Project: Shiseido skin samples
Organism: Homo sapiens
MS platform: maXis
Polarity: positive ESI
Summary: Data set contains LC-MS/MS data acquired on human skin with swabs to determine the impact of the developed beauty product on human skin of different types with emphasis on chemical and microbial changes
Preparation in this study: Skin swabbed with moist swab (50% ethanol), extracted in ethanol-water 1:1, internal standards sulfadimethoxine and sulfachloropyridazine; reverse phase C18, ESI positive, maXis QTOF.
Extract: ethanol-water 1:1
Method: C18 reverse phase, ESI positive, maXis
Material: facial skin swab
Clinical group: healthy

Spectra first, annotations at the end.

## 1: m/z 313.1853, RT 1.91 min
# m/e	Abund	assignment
89.0598	45	C4H9O2+
101.0591	134	C5H9O2+
121.0733	20
133.0862	162	C6H13O3+ (loss of C7H16O5)
141.1669	21
145.0212	21
145.0854	40	C7H13O3+ (loss of C6H16O5)
149.0611	41	C9H9O2+ (loss of C4H20O6)
151.0988	84
163.0971	58	C7H15O4+ (loss of C6H14O4)
171.0998	32	C9H15O3+ (loss of C4H14O5)
177.1134	24	C8H17O4+ (loss of C5H12O4)
189.1135	45
195.1236	58	C8H19O5+ (loss of C5H10O3)
225.1330	48	C9H21O6+ (loss of C4H8O2)
233.0392	22
251.1428	39
313.1860	1000	C13H29O8+ precursor
## 2: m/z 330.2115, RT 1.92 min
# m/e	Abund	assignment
89.0614	25
133.0847	111	C6H13O3+ (loss of C7H19NO5)
134.1223	23
145.0865	63	C7H13O3+ (loss of C6H19NO5)
151.0957	25
156.0679	22
172.1049	18
189.1032	30
195.1246	20
225.1278	15
269.1631	20
270.1682	30
295.1876	26
297.1938	25
311.0779	24
312.9271	41
313.1854	1000	C13H29O8+ (loss of NH3)
314.1871	182
## 3: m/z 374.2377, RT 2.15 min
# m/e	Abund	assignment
87.0546	28
89.0586	29
101.0596	87	C5H9O2+
133.0835	27
145.0844	147	C7H13O3+
151.0993	46
195.1240	38
196.1248	28
260.1339	34
269.1631	28
269.2021	25
309.9117	21
317.1216	22
357.2118	1000	C15H33O9+ (loss of NH3)
358.2143	199
358.2646	23
359.2114	51
374.2381	81	C15H36NO9+ precursor
## 4: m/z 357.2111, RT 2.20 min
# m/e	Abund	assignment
89.0601	122	C4H9O2+
101.0595	177	C5H9O2+
102.0630	30
107.0720	21	C4H11O3+
133.0854	300	C6H13O3+
145.0861	306	C7H13O3+
151.0966	79	C6H15O4+
163.0964	47	C7H15O4+ (loss of C8H18O5)
177.1091	65
189.1120	54	C9H17O4+ (loss of C6H16O5)
195.1189	70	C15H15+ (loss of H18O9)
207.1242	49	C9H19O5+ (loss of C6H14O4)
208.1234	32
233.1396	21
251.1515	90	C11H23O6+ (loss of C4H10O3)
269.1592	40	C11H25O7+ (loss of C4H8O2)
313.1865	49	C13H29O8+ (loss of C2H4O)
357.2123	1000	C15H33O9+ precursor
## 5: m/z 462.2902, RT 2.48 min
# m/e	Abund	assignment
89.0613	26
101.0596	31
133.0855	168	C6H13O3+
145.0861	59	C7H13O3+
163.0971	19
177.1111	66	C8H17O4+
189.1133	46	C9H17O4+
239.1493	30
283.1697	14
295.1738	14
303.0846	35
357.2126	21
393.2026	12
445.2650	1000	C19H41O11+ (loss of NH3)
445.3521	15
446.2692	202
447.2685	34
462.2900	327	C19H44NO11+ precursor
## 6: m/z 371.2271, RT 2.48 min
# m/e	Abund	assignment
89.0603	88	C4H9O2+
133.0857	757	C6H13O3+
177.1126	263	C8H17O4+ (loss of C8H18O5)
179.1028	62
195.1148	49	C15H15+ (loss of CH20O9)
221.1354	64
263.0788	49
267.1250	47
283.1707	157
291.1129	75
295.1559	58
306.1999	56
327.1734	79
327.2098	68
329.0948	65
342.0898	68
349.9083	77
371.2277	1000	C16H35O9+ precursor
## 7: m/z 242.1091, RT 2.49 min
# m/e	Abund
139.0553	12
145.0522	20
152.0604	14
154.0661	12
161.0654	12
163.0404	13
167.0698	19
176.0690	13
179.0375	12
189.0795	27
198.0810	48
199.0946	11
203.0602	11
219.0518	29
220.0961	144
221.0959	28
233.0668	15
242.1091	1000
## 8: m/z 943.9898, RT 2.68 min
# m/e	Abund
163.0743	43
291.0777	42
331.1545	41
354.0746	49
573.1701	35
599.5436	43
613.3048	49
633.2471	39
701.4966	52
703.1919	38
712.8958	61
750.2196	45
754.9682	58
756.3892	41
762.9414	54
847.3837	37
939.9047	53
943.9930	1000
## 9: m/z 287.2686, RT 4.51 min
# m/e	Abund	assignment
85.0602	9
85.0976	10
88.0739	13
154.0369	12
226.2169	781	C14H28NO+ (loss of C2H7NO)
227.2212	98
227.2797	8
228.2166	8
228.9754	10
246.2241	9
267.2834	9
268.2266	8
270.2413	160	C16H32NO2+ (loss of NH3)
271.1741	22
271.2450	12
287.2698	1000	C16H35N2O2+ precursor
## 10: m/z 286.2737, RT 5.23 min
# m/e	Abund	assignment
88.0772	266	C4H10NO+ (loss of C13H26O)
97.1030	44	C7H13+ (loss of C10H23NO2)
106.0855	1000	C4H12NO2+ (loss of C13H24)
149.8112	15
158.9257	26
227.2010	419	C14H27O2+ (loss of C3H9N)
230.9342	39
238.2521	39
249.1168	53
252.0438	46
268.2668	197	C17H34NO+ (loss of H2O)
269.2636	43
269.2852	34
270.2415	107	C16H32NO2+ (loss of CH4)
270.2848	11
286.2761	180	C17H36NO2+ precursor
## 11: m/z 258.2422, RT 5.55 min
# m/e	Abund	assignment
76.0753	119	C3H10NO+ (loss of C12H22O)
240.2344	252	C15H30NO+ (loss of H2O)
241.2199	152
258.2411	1000	C15H32NO2+ precursor
## 12: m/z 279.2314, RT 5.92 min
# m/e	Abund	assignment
95.0843	320	C7H11+ (loss of C11H20O2)
109.1023	85	C8H13+ (loss of C10H18O2)
123.1167	79	C9H15+ (loss of C9H16O2)
135.1166	110	C10H15+ (loss of C8H16O2)
151.1497	57	C11H19+ (loss of C7H12O2)
161.1363	48
167.1096	82
181.1189	46
187.1606	47
191.1429	80	C13H19O+ (loss of C5H12O)
193.9438	46
195.1307	49
195.1749	59	C13H23O+ (loss of C5H8O)
209.1528	117	C13H21O2+ (loss of C5H10)
212.0007	52
261.2220	51	C18H29O+ (loss of H2O)
269.9303	45
279.2337	1000	C18H31O2+ precursor
## 13: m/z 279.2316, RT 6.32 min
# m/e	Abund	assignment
81.0701	50	C6H9+ (loss of C12H22O2)
93.0701	119	C7H9+ (loss of C11H22O2)
95.0843	59	C7H11+ (loss of C11H20O2)
107.0884	46
109.1004	89	C8H13+ (loss of C10H18O2)
121.0991	57
135.0823	111	C9H11O+ (loss of C9H20O)
137.0943	79
149.0965	183	C10H13O+ (loss of C8H18O)
151.1487	73	C11H19+ (loss of C7H12O2)
153.0922	158	C9H13O2+ (loss of C9H18)
167.1079	254	C10H15O2+ (loss of C8H16)
181.1255	89
219.2102	267	C16H27+ (loss of C2H4O2)
243.2101	180	C18H27+ (loss of 2 H2O)
261.2223	245	C18H29O+ (loss of H2O)
262.2214	53
279.2325	1000	C18H31O2+ precursor
## 14: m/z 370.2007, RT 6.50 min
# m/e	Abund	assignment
85.1044	13
149.0233	1000	C8H5O3+
150.0263	61
151.0249	15
167.0339	89	C8H7O4+
233.1171	172	C14H17O3+ (loss of C8H11NO)
234.1208	23
250.0820	20
268.0959	128	C16H14NO3+ (loss of C6H14O)
269.1022	20
322.3143	12
368.3256	25
370.2005	78	C22H28NO4+ precursor
## 15: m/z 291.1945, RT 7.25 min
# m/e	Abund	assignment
95.0857	171	C7H11+ (loss of C11H16O3)
133.0630	378	C9H9O+ from *C=Cc1ccc(OC)cc1
161.0633	674
164.0692	95
179.0710	1000	C10H11O3+ from *OC(=O)C=Cc1ccc(OC)cc1
264.0518	46
275.0634	102
## 16: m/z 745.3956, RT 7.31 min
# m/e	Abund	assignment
103.0738	30
232.0819	18
253.2196	10
255.2318	398	C16H31O2+
256.2339	72
257.2379	12
272.0670	20
309.2758	15
379.2845	12
380.2817	22
381.2843	10
384.1929	1000
385.1950	262
386.1987	37
402.2042	38
403.2012	17
743.4879	17
## 17: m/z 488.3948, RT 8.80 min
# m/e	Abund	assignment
178.0581	99
327.0137	49
327.2551	1000	C19H35O4+ (loss of C8H19NO2)
328.1542	21
328.2495	316	C18H34NO4+ (loss of C9H20O2)
330.0816	37
385.7656	35
442.7741	48
473.3528	60
486.1357	102
## 18: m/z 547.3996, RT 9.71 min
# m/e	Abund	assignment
112.0804	20
113.1385	130
135.1184	82	C10H15+
186.0129	112
193.0135	1000	C9H5O5+
195.0188	32
241.1996	135
259.9529	160
305.1406	977	C17H21O5+
306.1412	117
307.1425	142
323.1507	533	C17H23O6+
324.1622	133
339.8968	71
383.2213	94
545.3347	124

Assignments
1 (313.1853): Ion C13H29O8+, likely [M+H]+ of C13H28O8; structure open. Class: Glycerolipids.
Structure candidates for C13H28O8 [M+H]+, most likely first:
  10% OCCOCCOCCOCC(O)COCCOCCO (in silico)
  6% pentaerythritol ethoxylate (3/4 EO/OH), OCCOCC(COCCO)(COCCO)COCCO
  3% OCCOCCOCCOCCOCC(O)COCCO (in silico)
  81% other
2 (330.2115): Composition C13H32NO8+; not identified further. Another ion of the same compound would help confirm this.
3 (374.2377): Ion C15H36NO9+, likely [M+NH4]+ of C15H32O9; structure open. Class: Glycerolipids.
Structure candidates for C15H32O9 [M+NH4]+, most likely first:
  6% OCCOCCOCCOCCOCC(O)COCCOCCO (in silico)
  5% 1,3-bis[2-[2-(2-hydroxyethoxy)ethoxy]ethoxy]propan-2-ol, OCCOCCOCCOCC(O)COCCOCCOCCO
  3% OCCOCCOCCOCCOCCOCC(O)COCCO (in silico)
  86% other
4 (357.2111): Ion C15H33O9+, likely [M+H]+ of C15H32O9; structure open.
Structure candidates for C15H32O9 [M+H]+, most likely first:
  8% 1,3-bis[2-[2-(2-hydroxyethoxy)ethoxy]ethoxy]propan-2-ol, OCCOCCOCCOCC(O)COCCOCCOCCO
  8% OCCOCCOCC(COCCOCCO)OCCOCCO
  4% OCCOCCOCCOCCOCCOCCOCC(O)CO
  80% other
5 (462.2902): Ion C19H44NO11+, likely [M+NH4]+ of C19H40O11; structure open. Class: Glycerolipids.
Structure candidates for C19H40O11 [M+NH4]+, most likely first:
  6% OCCOCCOCCOCCOCCOCC(O)COCCOCCOCCO (in silico)
  4% OCCOCCOCCOCCOCC(O)COCCOCCOCCOCCO (in silico)
  90% other
6 (371.2271): Composition C16H35O9+; not identified further.
7 (242.1091): No annotation.
8 (943.9898): No annotation.
9 (287.2686): Ion C16H35N2O2+, likely [M+H]+ of C16H34N2O2; structure open.
Structure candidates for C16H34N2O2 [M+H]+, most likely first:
  47% N-[2-(2-hydroxyethylamino)ethyl]dodecanamide, CCCCCCCCCCCC(=O)NCCNCCO
  5% N-(2-aminoethyl)-N-(2-hydroxyethyl)dodecanamide, CCCCCCCCCCCC(=O)N(CCN)CCO
  48% other
10 (286.2737): Composition C17H36NO2+; not identified further.
Structure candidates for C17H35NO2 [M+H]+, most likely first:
  23% 2-[2-hydroxyethyl(tridec-1-enyl)amino]ethanol, CCCCCCCCCCCC=CN(CCO)CCO
  77% other
11 (258.2422): Ion C15H32NO2+, likely [M+H]+ of C15H31NO2; structure open. Class: Fatty Acyls.
Structure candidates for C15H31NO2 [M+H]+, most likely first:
  14% Lauric isopropanolamide, CCCCCCCCCCCC(=O)NCC(C)O
  3% N-(3-hydroxypropyl)dodecanamide, CCCCCCCCCCCC(=O)NCCCO
  83% other
12 (279.2314): Composition C18H31O2+; not identified further.
13 (279.2316): Composition C18H31O2+; not identified further. Class: Fatty Acyls.
14 (370.2007): Composition C22H28NO4+; not identified further. Class: Benzene and substituted derivatives.
15 (291.1945): [M+H]+ of C18H26O3: Octinoxate, CCCCC(CC)COC(=O)C=Cc1ccc(OC)cc1. Class: Cinnamic acids and derivatives.
Structure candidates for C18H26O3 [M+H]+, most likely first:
  95% Octinoxate, CCCCC(CC)COC(=O)C=Cc1ccc(OC)cc1
  5% other
16 (745.3956): Composition C48H54N2NaO4+; not identified further. Class: Benzene and substituted derivatives.
17 (488.3948): Composition C27H54NO6+; not identified further. Class: Glycerolipids.
18 (547.3996): Ion C33H55O6+, likely [M+H]+ of C33H54O6; structure open. Class: Benzene and substituted derivatives.
Structure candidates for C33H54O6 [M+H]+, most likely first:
  34% trioctyl benzene-1,2,4-tricarboxylate, CCCCCCCCOC(=O)c1ccc(C(=O)OCCCCCCCC)c(C(=O)OCCCCCCCC)c1
  31% Tris(2-ethylhexyl)trimellitate, CCCCC(CC)COC(=O)c1ccc(C(=O)OCC(CC)CCCC)c(C(=O)OCC(CC)CCCC)c1
  35% other
